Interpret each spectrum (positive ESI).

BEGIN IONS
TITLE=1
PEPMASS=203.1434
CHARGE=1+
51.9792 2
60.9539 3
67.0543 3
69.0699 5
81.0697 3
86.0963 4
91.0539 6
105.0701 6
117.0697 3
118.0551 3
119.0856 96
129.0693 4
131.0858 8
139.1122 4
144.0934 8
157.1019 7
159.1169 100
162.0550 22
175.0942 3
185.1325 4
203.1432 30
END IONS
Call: Ion formula C14H19O+; adduct and structure open. (p = 0.99). Retention 255 s.
Peaks: 69.0699 C5H9+; 91.0539 C7H7+; 105.0701 C8H9+ (C6H10O lost); 119.0856 C9H11+ (C5H8O lost); 131.0858 C10H11+ (C4H8O lost); 139.1122 C9H15O+ (C5H4 lost); 157.1019 C12H13+ (C2H6O lost); 159.1169 C12H15+ (C2H4O lost); 203.1432 C14H19O+ (precursor)

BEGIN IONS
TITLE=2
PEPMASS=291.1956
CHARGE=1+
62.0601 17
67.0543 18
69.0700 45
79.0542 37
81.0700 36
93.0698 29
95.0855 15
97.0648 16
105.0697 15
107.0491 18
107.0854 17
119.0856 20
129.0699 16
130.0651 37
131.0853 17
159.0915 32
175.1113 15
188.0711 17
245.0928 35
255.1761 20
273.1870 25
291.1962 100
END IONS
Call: Ion formula C18H27O3+; adduct and structure open. (p = 1.00). Retention 252 s.
Peaks: 67.0543 C5H7+; 69.0700 C5H9+; 79.0542 C6H7+; 81.0700 C6H9+; 93.0698 C7H9+; 95.0855 C7H11+; 97.0648 C6H9O+; 105.0697 C8H9+; 107.0491 C7H7O+; 107.0854 C8H11+; 119.0856 C9H11+; 129.0699 C10H9+; 131.0853 C10H11+; 175.1113 C12H15O+; 291.1962 C18H27O3+ (precursor)

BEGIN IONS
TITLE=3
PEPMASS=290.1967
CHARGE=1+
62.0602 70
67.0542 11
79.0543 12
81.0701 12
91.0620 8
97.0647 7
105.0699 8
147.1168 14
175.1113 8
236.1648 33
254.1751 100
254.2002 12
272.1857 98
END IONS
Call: Ion C14H28NO5+, likely [M+H]+ of C14H27NO5; structure open. (p = 0.99). Retention 253 s.
Peaks: 62.0602 C2H8NO+; 67.0542 C5H7+; 79.0543 C6H7+; 81.0701 C6H9+; 97.0647 C6H9O+; 105.0699 C8H9+; 147.1168 C11H15+; 175.1113 C12H15O+; 236.1648 C14H22NO2+ (3 H2O lost); 254.1751 C14H24NO3+ (2 H2O lost); 272.1857 C14H26NO4+ (H2O lost)

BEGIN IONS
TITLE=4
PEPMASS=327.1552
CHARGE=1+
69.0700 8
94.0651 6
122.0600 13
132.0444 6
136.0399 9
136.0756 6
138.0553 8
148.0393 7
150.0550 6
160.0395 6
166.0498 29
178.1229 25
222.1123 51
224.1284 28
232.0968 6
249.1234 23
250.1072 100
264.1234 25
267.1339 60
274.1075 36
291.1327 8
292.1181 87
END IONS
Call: Ion C15H23N2O6+, likely [M+H]+ of C15H22N2O6; structure open. (p = 0.86). Retention 250 s.
Peaks: 69.0700 C5H9+; 94.0651 C6H8N+; 122.0600 C7H8NO+; 132.0444 C8H6NO+; 136.0399 C7H6NO2+; 136.0756 C8H10NO+; 138.0553 C7H8NO2+; 148.0393 C8H6NO2+; 150.0550 C8H8NO2+; 160.0395 C9H6NO2+; 166.0498 C8H8NO3+; 178.1229 C11H16NO+; 222.1123 C12H16NO3+; 224.1284 C12H18NO3+; 232.0968 C13H14NO3+ (C2H9NO3 lost); 249.1234 C13H17N2O3+ (C2H6O3 lost); 250.1072 C13H16NO4+ (C2H7NO2 lost); 264.1234 C14H18NO4+ (CH5NO2 lost); 267.1339 C13H19N2O4+ (C2H4O2 lost); 274.1075 C15H16NO4+ (2 H2O + NH3 lost); 292.1181 C15H18NO5+ (H2O + NH3 lost)

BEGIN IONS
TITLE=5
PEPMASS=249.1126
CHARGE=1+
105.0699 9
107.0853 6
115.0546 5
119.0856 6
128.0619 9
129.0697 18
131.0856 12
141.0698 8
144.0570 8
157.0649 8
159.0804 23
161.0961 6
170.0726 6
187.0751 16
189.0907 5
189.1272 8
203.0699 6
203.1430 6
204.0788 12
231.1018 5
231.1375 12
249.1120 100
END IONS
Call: Ion formula C14H17O4+; adduct and structure open. (p = 1.00). Retention 255 s.
Peaks: 105.0699 C8H9+; 107.0853 C8H11+; 115.0546 C9H7+; 119.0856 C9H11+; 128.0619 C10H8+•; 129.0697 C10H9+; 131.0856 C10H11+; 141.0698 C11H9+; 144.0570 C10H8O+•; 157.0649 C11H9O+ (C3H8O3 lost); 159.0804 C11H11O+ (C3H6O3 lost); 161.0961 C11H13O+ (C3H4O3 lost); 170.0726 C12H10O+•; 187.0751 C12H11O2+ (C2H6O2 lost); 189.0907 C12H13O2+ (C2H4O2 lost); 203.0699 C12H11O3+ (C2H6O lost); 204.0788 C12H12O3+•; 231.1018 C14H15O3+ (H2O lost); 249.1120 C14H17O4+ (precursor)

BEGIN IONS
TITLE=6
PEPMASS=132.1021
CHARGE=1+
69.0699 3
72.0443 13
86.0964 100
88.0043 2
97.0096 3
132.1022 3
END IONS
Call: Ion C6H14NO2+, likely [M+H]+ of C6H13NO2; structure open. (p = 0.97). Retention 248 s.
Peaks: 72.0443 C3H6NO+ (C3H8O lost); 86.0964 C5H12N+ (CH2O2 lost); 132.1022 C6H14NO2+ (precursor)
Chance of each structure for C6H13NO2 [M+H]+: Leucine, CC(C)CC(N)C(=O)O, p=0.13; Isoleucine, CCC(C)C(N)C(=O)O, p=0.06; Norleucine, CCCCC(N)C(=O)O, p=0.04; none of these, p=0.77

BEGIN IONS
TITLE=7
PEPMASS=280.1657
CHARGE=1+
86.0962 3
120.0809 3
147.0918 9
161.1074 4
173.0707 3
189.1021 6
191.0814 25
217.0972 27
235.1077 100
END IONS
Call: Best ion formula, uncertain: C14H22N3O3+. (p = 0.86). Retention 252 s.
Peaks: 147.0918 C9H11N2+; 161.1074 C10H13N2+; 189.1021 C11H13N2O+ (C3H9NO2 lost); 191.0814 C10H11N2O2+ (C4H11NO lost); 217.0972 C12H13N2O2+ (C2H9NO lost); 235.1077 C12H15N2O3+ (C2H7N lost)

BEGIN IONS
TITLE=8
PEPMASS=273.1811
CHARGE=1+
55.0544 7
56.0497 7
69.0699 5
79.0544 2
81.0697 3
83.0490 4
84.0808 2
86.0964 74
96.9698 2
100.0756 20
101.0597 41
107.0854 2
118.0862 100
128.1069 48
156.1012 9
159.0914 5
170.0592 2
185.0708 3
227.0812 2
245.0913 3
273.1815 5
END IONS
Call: Ion C13H25N2O4+, likely [M+H]+ of C13H24N2O4; structure open. (p = 0.99). Retention 248 s.
Peaks: 55.0544 C4H7+; 56.0497 C3H6N+; 69.0699 C5H9+; 83.0490 C5H7O+; 86.0964 C5H12N+; 100.0756 C5H10NO+; 101.0597 C5H9O2+; 118.0862 C5H12NO2+; 128.1069 C7H14NO+; 156.1012 C8H14NO2+; 159.0914 C10H11N2+; 273.1815 C13H25N2O4+ (precursor)

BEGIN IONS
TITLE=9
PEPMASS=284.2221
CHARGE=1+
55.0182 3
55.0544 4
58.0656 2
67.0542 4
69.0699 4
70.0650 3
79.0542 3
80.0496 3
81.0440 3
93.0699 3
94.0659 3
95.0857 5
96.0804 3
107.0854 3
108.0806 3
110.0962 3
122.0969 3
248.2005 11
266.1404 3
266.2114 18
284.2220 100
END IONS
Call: Ion C16H30NO3+, likely [M+H]+ of C16H29NO3; structure open. (p = 0.82). Retention 254 s.
Peaks: 55.0182 C3H3O+; 55.0544 C4H7+; 58.0656 C3H8N+; 67.0542 C5H7+; 69.0699 C5H9+; 70.0650 C4H8N+; 79.0542 C6H7+; 80.0496 C5H6N+; 93.0699 C7H9+; 94.0659 C6H8N+; 95.0857 C7H11+; 96.0804 C6H10N+; 107.0854 C8H11+; 108.0806 C7H10N+; 110.0962 C7H12N+; 122.0969 C8H12N+; 248.2005 C16H26NO+ (2 H2O lost); 266.2114 C16H28NO2+ (H2O lost); 284.2220 C16H30NO3+ (precursor)

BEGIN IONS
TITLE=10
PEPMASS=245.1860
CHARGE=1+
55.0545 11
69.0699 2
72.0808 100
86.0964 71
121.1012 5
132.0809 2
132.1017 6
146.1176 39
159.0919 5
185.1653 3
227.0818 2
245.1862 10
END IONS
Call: Ion C12H25N2O3+, likely [M+H]+ of C12H24N2O3; structure open. (p = 0.99). Retention 247 s.
Peaks: 55.0545 C4H7+; 72.0808 C4H10N+; 86.0964 C5H12N+; 121.1012 C9H13+; 132.1017 C6H14NO2+; 146.1176 C7H16NO2+ (C5H9NO lost); 245.1862 C12H25N2O3+ (precursor)

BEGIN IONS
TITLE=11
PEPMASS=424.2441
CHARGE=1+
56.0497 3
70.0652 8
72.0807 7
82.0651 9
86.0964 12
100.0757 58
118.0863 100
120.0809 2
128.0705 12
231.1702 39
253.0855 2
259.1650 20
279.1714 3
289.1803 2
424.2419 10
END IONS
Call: Ion C21H34N3O6+, likely [M+H]+ of C21H33N3O6; structure open. (p = 0.98). Retention 246 s.
Peaks: 70.0652 C4H8N+; 72.0807 C4H10N+; 82.0651 C5H8N+; 86.0964 C5H12N+; 100.0757 C5H10NO+; 118.0863 C5H12NO2+; 128.0705 C6H10NO2+; 231.1702 C11H23N2O3+; 259.1650 C12H23N2O4+; 424.2419 C21H34N3O6+ (precursor)

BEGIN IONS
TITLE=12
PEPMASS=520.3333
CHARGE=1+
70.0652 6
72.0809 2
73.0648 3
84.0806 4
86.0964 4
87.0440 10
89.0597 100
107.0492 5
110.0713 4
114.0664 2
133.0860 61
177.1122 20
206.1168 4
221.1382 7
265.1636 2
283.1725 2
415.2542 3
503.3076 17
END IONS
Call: Ion formula C22H50NO12+; adduct and structure open. Likely class: Organooxygen compounds. (p = 0.98). Retention 252 s.
Peaks: 87.0440 C4H7O2+; 89.0597 C4H9O2+; 107.0492 C7H7O+; 133.0860 C6H13O3+; 177.1122 C8H17O4+; 206.1168 C12H16NO2+; 221.1382 C10H21O5+; 503.3076 C22H47O12+ (NH3 lost)

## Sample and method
Organism or sample type: Mus musculus
Acquired on: Q Exactive
Preparation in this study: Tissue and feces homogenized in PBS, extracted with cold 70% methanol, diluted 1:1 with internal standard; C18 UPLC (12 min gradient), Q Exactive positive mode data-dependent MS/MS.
Genotype: Baat knockout
Material: feces
Extract: 70% methanol
Dataset: BAAT knockout mouse metabolome
Keywords: Mouse, bile acid, BAAT
